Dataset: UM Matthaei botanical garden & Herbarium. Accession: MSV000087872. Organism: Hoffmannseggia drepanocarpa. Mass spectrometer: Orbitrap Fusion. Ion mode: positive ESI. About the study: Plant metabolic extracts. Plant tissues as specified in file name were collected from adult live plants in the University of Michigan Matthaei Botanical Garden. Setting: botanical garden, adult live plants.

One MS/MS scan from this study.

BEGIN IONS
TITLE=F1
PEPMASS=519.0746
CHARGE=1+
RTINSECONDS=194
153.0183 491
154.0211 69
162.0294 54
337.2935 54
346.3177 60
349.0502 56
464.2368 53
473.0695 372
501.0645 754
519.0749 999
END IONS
The ion is C21H20NaO14+.
Annotated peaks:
  153.0183 C7H5O4+
  473.0695 C20H18NaO12+ (CH2O2 lost)
  501.0645 C21H18NaO13+ (H2O lost)
  519.0749 C21H20NaO14+ (precursor)
